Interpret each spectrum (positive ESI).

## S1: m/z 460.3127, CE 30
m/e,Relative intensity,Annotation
56.050,0.025,C3H6N+
60.045,0.026,C2H6NO+
70.065,0.104,C4H8N+
72.081,0.109,C4H10N+
74.060,0.033,C3H8NO+
84.045,0.036,C4H6NO+
84.081,0.176,C5H10N+
86.097,0.437,C5H12N+
87.056,0.052,C3H7N2O+
104.053,0.033,
116.070,0.044,C5H10NO2+
129.102,0.160,C6H13N2O+
130.086,0.113,C6H12NO2+
133.061,0.053,C4H9N2O3+
147.113,0.184,C6H15N2O2+
173.129,0.330,C8H17N2O2+
186.124,0.034,C8H16N3O2+
201.123,0.145,C9H17N2O3+
252.024,0.031,
258.108,0.035,
260.196,0.104,
460.313,1.000,precursor
Result: Ion C21H42N5O6+, likely [M+H]+ of C21H41N5O6; structure open. Confidence 0.97. tR 5.7 min.

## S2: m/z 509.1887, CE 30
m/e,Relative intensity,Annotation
70.065,0.175,C4H8N+
72.081,0.045,C4H10N+
84.045,0.036,
84.081,0.120,C5H10N+
86.097,0.095,C5H12N+
88.039,0.049,C3H6NO2+
110.071,0.025,
116.071,0.328,C5H10NO2+
129.102,0.052,C6H13N2O+
130.087,0.030,
136.076,1.000,C8H10NO+
147.113,0.021,
158.045,0.037,
185.056,0.071,C7H9N2O4+
203.066,0.041,C7H11N2O5+
231.062,0.134,C8H11N2O6+
279.134,0.068,C14H19N2O4+
348.119,0.020,
349.104,0.053,C16H17N2O7+
366.132,0.094,
394.125,0.214,C17H20N3O8+
509.185,0.030,precursor
Result: Ion C22H29N4O10+, likely [M+H]+ of C22H28N4O10; structure open. Confidence 0.99. tR 5.4 min.
Structure candidates for C22H28N4O10 [M+H]+, most likely first: NC(CC(=O)O)C(=O)NC(CC(=O)O)C(=O)NC(Cc1ccc(O)cc1)C(=O)N1CCCC1C(=O)O (in silico) 0.22; not listed 0.78

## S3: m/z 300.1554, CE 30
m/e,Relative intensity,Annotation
70.065,0.198,C4H8N+
72.081,0.176,C4H10N+
84.081,0.130,C5H10N+
86.097,0.255,C5H12N+
89.060,0.130,C4H9O2+
110.071,0.039,
114.066,0.051,C4H8N3O+
115.050,0.154,C4H7N2O2+
116.071,0.151,C5H10NO2+
129.102,0.079,C6H13N2O+
133.086,0.058,C6H13O3+
138.090,0.048,C8H12NO+
155.118,0.460,C8H15N2O+
157.134,0.056,C8H17N2O+
183.113,1.000,C9H15N2O2+
211.108,0.200,C10H15N2O3+ (loss of C3H7NO2)
229.154,0.052,C11H21N2O3+ (loss of C2HNO2)
254.151,0.111,C12H20N3O3+ (loss of CH2O2)
282.146,0.049,C13H20N3O4+ (loss of H2O)
282.179,0.048,
283.175,0.183,
300.155,0.160,precursor
Result: Ion formula C13H22N3O5+; adduct and structure open. Confidence 0.99. tR 5.6 min.

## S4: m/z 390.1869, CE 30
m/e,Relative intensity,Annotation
69.070,0.027,
70.065,0.101,C4H8N+
72.081,0.086,C4H10N+
74.060,0.026,
84.081,0.064,C5H10N+
86.097,1.000,C5H12N+
88.040,0.027,
102.055,0.022,
110.072,0.046,C5H8N3+
116.071,0.027,
120.065,0.024,
120.081,0.024,
129.102,0.036,
143.118,0.026,
156.077,0.023,
158.045,0.041,C6H8NO4+
201.124,0.027,
220.137,0.027,
243.134,0.178,C11H19N2O4+
271.129,0.148,C12H19N2O5+
372.177,0.047,C16H26N3O7+ (loss of H2O)
372.231,0.020,
Result: Ion formula probably C16H28N3O8+. Confidence 0.80. tR 5.6 min.
Structure candidates for C16H27N3O8 [M+H]+, most likely first: Leu-Glu-Glu, CC(C)CC(N)C(=O)NC(CCC(=O)O)C(=O)NC(CCC(=O)O)C(=O)O 0.20; Ile-Glu-Glu, CCC(C)C(N)C(=O)NC(CCC(=O)O)C(=O)NC(CCC(=O)O)C(=O)O 0.13; CC(C)CC(NC(=O)CCC(N)C(=O)O)C(=O)NC(CCC(=O)O)C(=O)O 0.12; not listed 0.55

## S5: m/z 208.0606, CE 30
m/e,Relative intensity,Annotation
162.055,1.000,C9H8NO2+ (loss of CH2O2)
190.050,0.118,C10H8NO3+ (loss of H2O)
208.061,0.045,precursor
Result: Ion C10H10NO4+, likely [M+H]+ of C10H9NO4; structure open. Confidence 0.97. tR 5.6 min.
Structure candidates for C10H9NO4 [M+H]+, most likely first: 2-(6-hydroxy-2-oxo-1,3-dihydroindol-3-yl)acetic acid, O=C(O)CC1C(=O)Nc2cc(O)ccc21 0.10; 2-(5-hydroxy-2-oxo-1,3-dihydroindol-3-yl)acetic acid, O=C(O)CC1C(=O)Nc2ccc(O)cc21 (in silico) 0.04; not listed 0.86

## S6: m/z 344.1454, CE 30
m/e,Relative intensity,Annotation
70.029,0.274,C3H4NO+
70.065,0.246,C4H8N+
72.081,0.083,C4H10N+
84.081,0.098,C5H10N+
86.097,1.000,C5H12N+
88.040,0.032,
116.071,0.059,C5H10NO2+
129.102,0.035,
130.087,0.042,C6H12NO2+
132.102,0.233,C6H14NO2+
139.051,0.053,C6H7N2O2+
157.061,0.087,C6H9N2O3+
185.056,0.176,C7H9N2O4+
185.092,0.105,C8H13N2O3+
195.040,0.053,C8H7N2O4+
196.044,0.040,
201.123,0.036,
213.051,0.221,C8H9N2O5+
213.087,0.067,C9H13N2O4+
298.140,0.709,C13H20N3O5+ (loss of CH2O2)
326.133,0.095,
344.141,0.121,
Result: Ion formula C14H22N3O7+; adduct and structure open. This ion alone may not settle the call. Confidence 0.97. tR 5.6 min.

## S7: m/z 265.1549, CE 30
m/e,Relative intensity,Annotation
70.065,0.016,C4H8N+
72.081,0.041,C4H10N+ valine immonium
84.081,0.017,C5H10N+
86.097,0.027,C5H12N+
116.071,0.016,
118.086,0.022,C5H12NO2+ (*NC(C(=O)O)C(C)C)
120.081,1.000,C8H10N+ phenylalanine immonium
177.055,0.011,
219.150,0.047,C13H19N2O+ (loss of CH2O2)
265.154,0.211,precursor
Result: Neutral formula C14H20N2O3 ([M+H]+); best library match Phenylalanylvaline, SMILES CC(C)C(NC(=O)C(N)Cc1ccccc1)C(=O)O. tR 5.6 min.

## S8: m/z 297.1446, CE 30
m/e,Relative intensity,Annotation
56.050,0.016,C3H6N+
69.070,0.015,C5H9+
70.065,0.041,C4H8N+
72.081,0.030,C4H10N+
84.081,0.077,C5H10N+
86.097,0.132,C5H12N+
104.053,0.017,
108.045,0.043,C6H6NO+
110.071,0.019,
113.071,0.017,C5H9N2O+
114.091,0.018,C6H12NO+
120.080,0.019,C8H10N+
126.055,0.095,C6H8NO2+
129.102,0.021,C6H13N2O+
130.050,0.017,C5H8NO3+
166.050,0.039,C8H8NO3+
175.120,0.018,
179.045,0.027,C8H7N2O3+
251.140,0.101,C13H19N2O3+ (loss of CH2O2)
255.134,0.015,C12H19N2O4+ (loss of C2H2O)
279.135,0.017,C14H19N2O4+ (loss of H2O)
297.145,1.000,precursor
Result: Ion C14H21N2O5+, likely [M+H]+ of C14H20N2O5; structure open. Confidence 0.85. tR 5.5 min.

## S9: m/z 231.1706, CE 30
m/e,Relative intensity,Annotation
70.029,0.040,
70.065,0.048,C4H8N+
72.081,0.079,C4H10N+
74.024,0.053,C2H4NO2+
84.081,0.068,C5H10N+
86.097,1.000,C5H12N+
88.040,0.127,C3H6NO2+
100.076,0.175,C5H10NO+
101.060,0.182,C5H9O2+
118.086,0.747,C5H12NO2+
130.050,0.030,
131.931,0.027,
132.102,0.032,
158.045,0.036,
185.055,0.051,
185.166,0.039,
196.133,0.239,C11H18NO2+ (loss of H2O + NH3)
208.029,0.027,
213.124,0.031,
213.160,0.067,C11H21N2O2+ (loss of H2O)
214.143,0.109,C11H20NO3+ (loss of NH3)
231.170,0.972,precursor
Result: Ion C11H23N2O3+, likely [M+H]+ of C11H22N2O3; structure open. Likely class: Carboxylic acids and derivatives. Confidence 0.98. tR 5.4 min.

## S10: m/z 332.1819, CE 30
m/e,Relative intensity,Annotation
70.029,0.042,C3H4NO+
70.065,0.165,C4H8N+
72.081,0.056,C4H10N+
84.081,0.092,C5H10N+
86.097,0.390,C5H12N+
88.040,0.039,
102.055,0.117,C4H8NO2+
110.071,0.078,C5H8N3+
116.071,0.046,C5H10NO2+
120.081,0.062,C8H10N+
129.102,0.025,
130.086,0.044,C6H12NO2+
136.075,0.028,
155.118,0.064,C8H15N2O+
156.102,0.030,
170.118,0.181,C9H16NO2+
194.974,0.023,
198.112,0.027,
203.140,0.033,
207.065,0.026,
215.139,1.000,C10H19N2O3+
243.134,0.336,C11H19N2O4+ (loss of C3H7NO2)
Result: Ion C14H26N3O6+, likely [M+H]+ of C14H25N3O6; structure open. Confidence 0.96. tR 5.6 min.

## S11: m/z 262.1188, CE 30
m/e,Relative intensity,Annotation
56.050,0.073,C3H6N+
61.011,0.021,
70.065,0.027,C4H8N+
72.081,0.034,C4H10N+
74.060,0.017,
84.081,0.054,C5H10N+
86.097,0.037,C5H12N+
104.053,0.055,
107.049,0.016,
120.081,0.070,C8H10N+
123.117,0.122,
129.102,0.025,
130.086,0.028,C6H12NO2+
131.049,0.018,
147.113,0.033,
169.122,0.032,
172.116,0.020,
197.989,0.016,
216.113,0.467,C12H14N3O+ (loss of CH2O2)
244.107,0.026,C13H14N3O2+ (loss of H2O)
244.155,0.029,
262.119,1.000,precursor
Result: Ion formula probably C13H16N3O3+. Confidence 0.51. tR 5.6 min.

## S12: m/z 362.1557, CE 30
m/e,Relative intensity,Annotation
70.029,0.209,C3H4NO+
70.065,0.076,C4H8N+
74.024,0.063,C2H4NO2+
86.097,0.799,C5H12N+
88.040,0.331,C3H6NO2+
130.050,0.127,C5H8NO3+
132.102,0.373,C6H14NO2+
157.061,0.077,C6H9N2O3+
158.045,0.244,C6H8NO4+
166.086,0.065,C9H12NO2+
185.056,0.464,C7H9N2O4+
201.124,0.175,C9H17N2O3+
203.066,0.214,C7H11N2O5+
212.092,0.055,C10H14NO4+
231.061,1.000,C8H11N2O6+
247.129,0.212,C10H19N2O5+
280.130,0.103,C13H18N3O4+ (loss of CH6O4)
298.140,0.199,C13H20N3O5+ (loss of CH2O2 + H2O)
316.151,0.091,C13H22N3O6+ (loss of CH2O2)
326.135,0.077,C14H20N3O6+ (loss of 2 H2O)
344.146,0.116,C14H22N3O7+ (loss of H2O)
362.157,0.346,precursor
Result: Ion C14H24N3O8+, likely [M+H]+ of C14H23N3O8; structure open. Likely class: Polypeptides. Confidence 0.97. tR 5.4 min.
Structure candidates for C14H23N3O8 [M+H]+, most likely first: Asp-Asp-Leu, CC(C)CC(NC(=O)C(CC(=O)O)NC(=O)C(N)CC(=O)O)C(=O)O 0.08; Asp-Asp-Ile, CCC(C)C(NC(=O)C(CC(=O)O)NC(=O)C(N)CC(=O)O)C(=O)O 0.08; not listed 0.84

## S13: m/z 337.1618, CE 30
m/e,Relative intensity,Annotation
60.056,0.034,
70.065,0.029,
72.081,0.027,
84.081,0.026,
86.035,0.118,
86.097,0.029,
116.070,0.012,
129.102,0.010,
130.086,0.011,
234.124,1.000,C12H16N3O2+
252.134,0.074,C12H18N3O3+ (loss of C2H3N3O)
260.103,0.015,
319.154,0.027,
Result: Ion formula probably C14H21N6O4+. This ion alone may not settle the call. Confidence 0.73. tR 5.5 min.

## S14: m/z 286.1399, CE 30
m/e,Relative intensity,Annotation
70.065,0.049,C4H8N+
72.081,0.017,
84.081,0.021,
85.040,0.056,C3H5N2O+
86.097,1.000,C5H12N+
113.035,0.067,C4H5N2O2+
116.071,0.035,
127.050,0.013,
127.087,0.037,
132.102,0.205,C6H14NO2+
134.097,0.031,
135.100,0.076,
155.045,0.266,C6H7N2O3+
155.082,0.032,
197.128,0.013,
198.132,0.067,
229.156,0.014,
240.134,0.122,C11H18N3O3+ (loss of CH2O2)
264.020,0.012,
268.129,0.060,C12H18N3O4+ (loss of H2O)
286.141,0.070,precursor
Result: Ion C12H20N3O5+, likely [M+H]+ of C12H19N3O5; structure open. Confidence 0.91. tR 5.6 min.
Structure candidates for C12H19N3O5 [M+H]+, most likely first: CC(C)CC(NC(=O)CCC1NC(=O)NC1=O)C(=O)O 0.26; not listed 0.74

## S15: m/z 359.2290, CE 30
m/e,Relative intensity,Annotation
70.065,0.166,C4H8N+
72.081,0.630,C4H10N+
84.045,0.076,C4H6NO+
84.081,0.274,C5H10N+
86.097,0.376,C5H12N+
110.071,0.044,C5H8N3+
116.070,0.087,C5H10NO2+
118.086,0.298,C5H12NO2+
129.066,0.043,C5H9N2O2+
129.103,0.168,C6H13N2O+
130.086,0.067,C6H12NO2+
143.118,0.835,C7H15N2O+
147.113,0.050,C6H15N2O2+
171.113,0.667,C8H15N2O2+
175.108,0.089,C7H15N2O3+
185.129,0.049,C9H17N2O2+
188.070,0.055,C11H10NO2+
189.124,1.000,C8H17N2O3+
208.813,0.079,
242.150,0.258,C11H20N3O3+
246.146,0.068,C10H20N3O4+
359.226,0.173,precursor
Result: Ion C16H31N4O5+, likely [M+H]+ of C16H30N4O5; structure open. Confidence 0.96. tR 5.6 min.

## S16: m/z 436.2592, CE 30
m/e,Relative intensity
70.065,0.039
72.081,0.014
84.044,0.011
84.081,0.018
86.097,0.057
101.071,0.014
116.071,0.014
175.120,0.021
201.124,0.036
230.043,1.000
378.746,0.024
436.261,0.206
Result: Unknown. tR 5.7 min.

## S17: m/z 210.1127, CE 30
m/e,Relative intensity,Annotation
55.018,0.005,
69.070,0.033,C5H9+
73.029,0.020,C3H5O2+
73.065,0.015,C4H9O+
96.045,0.253,C5H6NO+
116.966,0.006,
126.951,0.005,
144.961,0.012,
162.055,0.009,
164.060,0.010,
208.071,0.011,
210.113,1.000,precursor
Result: Ion formula probably C11H16NO3+. Confidence 0.58. tR 5.5 min.
Structure candidates for C11H15NO3 [M+H]+, most likely first: 6-(4-oxo-1-pyridinyl)hexanoic acid, O=C(O)CCCCCn1ccc(=O)cc1 0.11; 6-pyridin-3-yloxyhexanoic acid, O=C(O)CCCCCOc1cccnc1 0.05; not listed 0.84

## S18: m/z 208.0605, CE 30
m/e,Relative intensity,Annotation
162.055,1.000,C9H8NO2+ (loss of CH2O2)
190.050,0.121,C10H8NO3+ (loss of H2O)
208.061,0.047,precursor
Result: Ion C10H10NO4+, likely [M+H]+ of C10H9NO4; structure open. Confidence 0.97. tR 5.7 min.
Structure candidates for C10H9NO4 [M+H]+, most likely first: 2-(6-hydroxy-2-oxo-1,3-dihydroindol-3-yl)acetic acid, O=C(O)CC1C(=O)Nc2cc(O)ccc21 0.10; 2-(5-hydroxy-2-oxo-1,3-dihydroindol-3-yl)acetic acid, O=C(O)CC1C(=O)Nc2ccc(O)cc21 (in silico) 0.04; not listed 0.86

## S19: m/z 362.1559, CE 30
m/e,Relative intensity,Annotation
70.029,0.081,C3H4NO+
70.065,0.182,C4H8N+
72.081,0.106,C4H10N+
84.081,0.198,C5H10N+
86.097,1.000,C5H12N+
88.040,0.302,C3H6NO2+
110.072,0.123,C5H8N3+
116.071,0.074,C5H10NO2+
130.087,0.065,C6H12NO2+
132.102,0.453,C6H14NO2+
143.045,0.070,C5H7N2O3+
185.056,0.576,C7H9N2O4+
201.124,0.132,C9H17N2O3+
203.066,0.465,C7H11N2O5+
212.091,0.069,C10H14NO4+
215.139,0.150,C10H19N2O3+
231.061,0.714,C8H11N2O6+
233.164,0.125,
247.129,0.165,C10H19N2O5+
280.129,0.090,C13H18N3O4+ (loss of CH6O4)
298.139,0.211,C13H20N3O5+ (loss of CH2O2 + H2O)
344.145,0.073,C14H22N3O7+ (loss of H2O)
Result: Ion C14H24N3O8+, likely [M+H]+ of C14H23N3O8; structure open. Confidence 0.95. tR 5.6 min.
Structure candidates for C14H23N3O8 [M+H]+, most likely first: Asp-Asp-Leu, CC(C)CC(NC(=O)C(CC(=O)O)NC(=O)C(N)CC(=O)O)C(=O)O 0.08; Asp-Asp-Ile, CCC(C)C(NC(=O)C(CC(=O)O)NC(=O)C(N)CC(=O)O)C(=O)O 0.08; not listed 0.84

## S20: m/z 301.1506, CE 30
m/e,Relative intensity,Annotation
70.065,0.082,C4H8N+
72.081,0.058,C4H10N+
84.081,0.064,C5H10N+
86.097,0.258,C5H12N+
114.066,1.000,C4H8N3O+
116.071,0.041,
129.102,0.035,
130.065,0.070,C9H8N+
142.061,0.056,C5H8N3O2+
152.046,0.429,C6H6N3O2+
158.118,0.031,
170.057,0.060,
181.098,0.027,
195.113,0.023,
227.104,0.056,C10H15N2O4+ (loss of C2H6N2O)
237.136,0.052,
241.119,0.022,
255.145,0.100,C11H19N4O3+ (loss of CH2O2)
283.140,0.422,C12H19N4O4+ (loss of H2O)
284.103,0.102,
284.179,0.052,
301.151,0.655,precursor
Result: Ion C12H21N4O5+, likely [M+H]+ of C12H20N4O5; structure open. Likely class: Carboxylic acids and derivatives. Confidence 0.97. tR 5.5 min.

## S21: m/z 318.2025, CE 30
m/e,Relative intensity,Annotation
55.055,0.053,C4H7+
70.065,0.096,C4H8N+
72.081,0.800,C4H10N+
74.060,0.258,C3H8NO+
84.081,0.102,C5H10N+
86.097,0.162,C5H12N+
110.072,0.035,
111.092,0.030,
116.071,0.054,C5H10NO2+
118.086,0.095,C5H12NO2+
120.081,0.030,
128.107,0.195,C7H14NO+
129.102,0.032,
155.118,0.048,C8H15N2O+
157.076,0.057,C10H9N2+
173.129,0.496,C8H17N2O2+
183.114,0.053,C9H15N2O2+
201.124,1.000,C9H17N2O3+
219.134,0.451,C9H19N2O4+ (loss of C5H9NO)
277.131,0.047,
300.134,0.110,
300.192,0.111,C14H26N3O4+ (loss of H2O)
Result: Ion C14H28N3O5+, likely [M+H]+ of C14H27N3O5; structure open. Confidence 0.99. tR 5.4 min.
Structure candidates for C14H27N3O5 [M+H]+, most likely first: Val-Thr-Val, CC(C)C(N)C(=O)NC(C(=O)NC(C(=O)O)C(C)C)C(C)O 0.49; not listed 0.51

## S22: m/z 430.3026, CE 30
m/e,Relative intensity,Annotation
56.050,0.019,C3H6N+
70.065,0.109,C4H8N+
72.081,0.046,C4H10N+
74.060,0.016,
84.045,0.032,C4H6NO+
84.081,0.154,C5H10N+
86.097,0.431,C5H12N+
102.055,0.019,C4H8NO2+
110.071,0.028,C5H8N3+
114.066,0.036,C4H8N3O+
116.070,0.031,C5H10NO2+
129.102,0.150,C6H13N2O+
130.086,0.135,C6H12NO2+
143.118,0.056,C7H15N2O+
147.113,0.212,C6H15N2O2+
157.133,0.013,
162.091,0.019,C10H12NO+
171.113,0.032,C8H15N2O2+
208.918,0.015,
260.197,0.051,C12H26N3O3+
317.217,0.047,
430.302,1.000,precursor
Result: Ion C20H40N5O5+, likely [M+H]+ of C20H39N5O5; structure open. Confidence 0.98. tR 5.6 min.

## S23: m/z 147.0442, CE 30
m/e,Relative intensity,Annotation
84.081,0.018,
91.055,0.233,C7H7+ (loss of C2O2)
119.049,0.875,C8H7O+ (loss of CO)
147.044,1.000,precursor
Result: Ion formula C9H7O2+; adduct and structure open. Confidence 0.99. tR 5.4 min.

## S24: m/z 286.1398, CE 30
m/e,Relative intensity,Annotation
70.065,0.231,C4H8N+
72.081,0.057,C4H10N+
84.081,0.056,C5H10N+
85.040,0.052,C3H5N2O+
86.097,1.000,C5H12N+
99.056,0.027,
113.035,0.063,C4H5N2O2+
114.103,0.028,
116.071,0.110,C5H10NO2+
127.050,0.128,C5H7N2O2+
127.087,0.080,C6H11N2O+
128.107,0.017,
129.103,0.017,
132.102,0.214,C6H14NO2+
143.118,0.037,
155.045,0.238,C6H7N2O3+
155.081,0.082,C7H11N2O2+
201.124,0.024,
229.156,0.032,
240.134,0.285,C11H18N3O3+ (loss of CH2O2)
268.129,0.057,C12H18N3O4+ (loss of H2O)
286.140,0.089,precursor
Result: Ion C12H20N3O5+, likely [M+H]+ of C12H19N3O5; structure open. Confidence 0.88. tR 5.6 min.
Structure candidates for C12H19N3O5 [M+H]+, most likely first: CC(C)CC(NC(=O)CCC1NC(=O)NC1=O)C(=O)O 0.25; not listed 0.75

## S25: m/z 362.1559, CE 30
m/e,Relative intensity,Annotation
70.029,0.433,C3H4NO+
70.065,0.091,C4H8N+
74.024,0.130,C2H4NO2+
84.081,0.135,C5H10N+
86.097,1.000,C5H12N+
88.040,0.348,C3H6NO2+
130.050,0.110,C5H8NO3+
132.102,0.486,C6H14NO2+
157.061,0.102,C6H9N2O3+
158.045,0.249,C6H8NO4+
185.056,0.499,C7H9N2O4+
201.124,0.515,C9H17N2O3+
203.067,0.205,C7H11N2O5+
229.118,0.104,C10H17N2O4+
231.061,0.877,C8H11N2O6+
247.129,0.511,C10H19N2O5+
249.073,0.089,C8H13N2O7+
298.140,0.417,C13H20N3O5+ (loss of CH2O2 + H2O)
316.150,0.298,C13H22N3O6+ (loss of CH2O2)
326.135,0.103,C14H20N3O6+ (loss of 2 H2O)
344.145,0.293,C14H22N3O7+ (loss of H2O)
362.156,0.840,precursor
Result: Ion C14H24N3O8+, likely [M+H]+ of C14H23N3O8; structure open. Confidence 0.99. tR 5.4 min.
Structure candidates for C14H23N3O8 [M+H]+, most likely first: Asp-Asp-Ile, CCC(C)C(NC(=O)C(CC(=O)O)NC(=O)C(N)CC(=O)O)C(=O)O 0.12; Asp-Asp-Leu, CC(C)CC(NC(=O)C(CC(=O)O)NC(=O)C(N)CC(=O)O)C(=O)O 0.11; not listed 0.77

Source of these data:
Mass spectrometer: Thermo Q Exactive Orbitrap
Run type: pooled QC
Sample: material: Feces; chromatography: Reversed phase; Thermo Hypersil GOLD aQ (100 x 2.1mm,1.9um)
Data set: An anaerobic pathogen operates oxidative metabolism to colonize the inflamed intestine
